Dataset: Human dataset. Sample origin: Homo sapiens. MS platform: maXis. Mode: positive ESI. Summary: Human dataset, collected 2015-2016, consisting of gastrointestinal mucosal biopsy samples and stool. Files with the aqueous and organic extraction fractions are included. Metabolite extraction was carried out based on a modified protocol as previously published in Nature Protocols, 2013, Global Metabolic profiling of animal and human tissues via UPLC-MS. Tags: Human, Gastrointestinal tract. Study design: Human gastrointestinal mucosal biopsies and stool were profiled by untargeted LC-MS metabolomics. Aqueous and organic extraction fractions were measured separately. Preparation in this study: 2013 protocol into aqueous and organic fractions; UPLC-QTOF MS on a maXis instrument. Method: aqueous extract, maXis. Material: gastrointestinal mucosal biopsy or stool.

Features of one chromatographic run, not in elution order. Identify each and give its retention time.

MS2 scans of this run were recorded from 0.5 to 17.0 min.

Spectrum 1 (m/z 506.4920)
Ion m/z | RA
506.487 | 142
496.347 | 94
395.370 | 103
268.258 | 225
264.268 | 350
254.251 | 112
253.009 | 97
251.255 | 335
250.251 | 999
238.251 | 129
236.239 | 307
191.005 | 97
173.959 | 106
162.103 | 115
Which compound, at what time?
Lipid: Cer 33:1;O2 (C33H65NO3, [M+H-H2O]+). Only the total of carbons and double bonds is known. tR 13.5 min.
Annotated peaks: 506.487: C33H64NO2+ precursor | 264.268: C18H34N+ | 250.251: C17H32N+ | 238.251: C16H32N+

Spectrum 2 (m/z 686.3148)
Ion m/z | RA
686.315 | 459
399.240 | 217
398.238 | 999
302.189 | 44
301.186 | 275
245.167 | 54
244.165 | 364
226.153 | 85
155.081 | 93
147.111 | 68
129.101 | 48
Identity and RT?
Ion C29H48N7O10S+, likely [M+H]+ of C29H47N7O10S; structure open. Class: Polypeptides. Estimated probability 0.92. tR 2.4 min.
Annotated peaks: 686.315: C29H48N7O10S+ precursor | 301.186: C13H25N4O4+ | 244.165: C11H22N3O3+ | 155.081: C7H11N2O2+
Possible structures for C29H47N7O10S [M+H]+ (probability): CSCCC(NC(C)=O)C(=O)NC(CC(=O)O)C(=O)N1CCCC1C(=O)NCC(=O)N1CCCC1C(=O)NC(CCCCN)C(=O)O (in silico) (21%) | none of these (79%)

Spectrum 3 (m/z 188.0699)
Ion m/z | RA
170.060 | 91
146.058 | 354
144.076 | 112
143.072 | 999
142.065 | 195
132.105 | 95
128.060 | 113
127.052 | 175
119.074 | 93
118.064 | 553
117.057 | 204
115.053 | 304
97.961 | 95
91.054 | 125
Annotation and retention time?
Ion formula C11H10NO2+; adduct and structure open. Estimated probability 0.99. tR 0.7 min.
Annotated peaks: 170.060: C11H8NO+ | 142.065: C10H8N+ | 118.064: C8H8N+ | 115.053: C9H7+ | 91.054: C7H7+

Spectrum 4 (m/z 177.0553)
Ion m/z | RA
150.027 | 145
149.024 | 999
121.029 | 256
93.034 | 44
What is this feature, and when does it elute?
Ion formula C10H9O3+; adduct and structure open. Estimated probability 1.00. tR 6.7 min.
Annotated peaks: 149.024: C8H5O3+ | 121.029: C7H5O2+ | 93.034: C6H5O+
Possible structures for C10H10O4 [M+H-H2O]+ (probability): Monoethyl phthalate, CCOC(=O)c1ccccc1C(=O)O (22%) | none of these (78%)

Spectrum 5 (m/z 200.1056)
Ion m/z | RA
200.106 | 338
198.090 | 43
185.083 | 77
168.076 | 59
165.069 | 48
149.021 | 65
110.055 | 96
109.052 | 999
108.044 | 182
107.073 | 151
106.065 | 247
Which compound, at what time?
Ion C13H14NO+, likely [M+H]+ of C13H13NO; structure open. Class: Benzene and substituted derivatives. Estimated probability 0.95. tR 6.7 min.
Annotated peaks: 200.106: C13H14NO+ precursor | 165.069: C13H9+ | 108.044: C6H6NO+ | 106.065: C7H8N+

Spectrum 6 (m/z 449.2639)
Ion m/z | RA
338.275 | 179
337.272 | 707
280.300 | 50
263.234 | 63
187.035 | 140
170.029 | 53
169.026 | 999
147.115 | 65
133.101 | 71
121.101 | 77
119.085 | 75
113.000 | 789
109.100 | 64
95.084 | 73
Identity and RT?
Ion C22H42O7P+, likely [M+H]+ of C22H41O7P; structure open. Class: Glycerophospholipids. Estimated probability 0.93. tR 9.4 min.
Annotated peaks: 337.272: C21H37O3+ | 187.035: C4H12O6P+ | 169.026: C4H10O5P+ | 147.115: C11H15+ | 133.101: C10H13+ | 121.101: C9H13+ | 119.085: C9H11+ | 113.000: CH6O4P+ | 109.100: C8H13+
Possible structures for C22H41O7P [M+H]+ (probability): CCCCCC=CCC=CCCCCCCCC(=O)OCC(O)COP(=O)(O)OC (48%) | CCCCCC=CCC=CCCCCCCCC(=O)OC(CO)COP(=O)(O)OC (in silico) (5%) | none of these (47%)

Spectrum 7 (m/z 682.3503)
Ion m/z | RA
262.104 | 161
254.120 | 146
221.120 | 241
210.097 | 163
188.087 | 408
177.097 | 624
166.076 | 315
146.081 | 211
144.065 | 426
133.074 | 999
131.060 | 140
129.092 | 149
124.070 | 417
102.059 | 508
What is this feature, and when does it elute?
Level 4: C38H44FN7O4 | [M+H]+. tR 6.6 min.
Annotated peaks: 254.120: C13H17FNO3+ | 210.097: C8H12N5O2+ | 188.087: C12H11FN+ | 177.097: C5H13N4O3+ | 166.076: C8H9FN3+ | 146.081: C6H12NO3+ | 144.065: C6H10NO3+ | 129.092: C7H13O2+
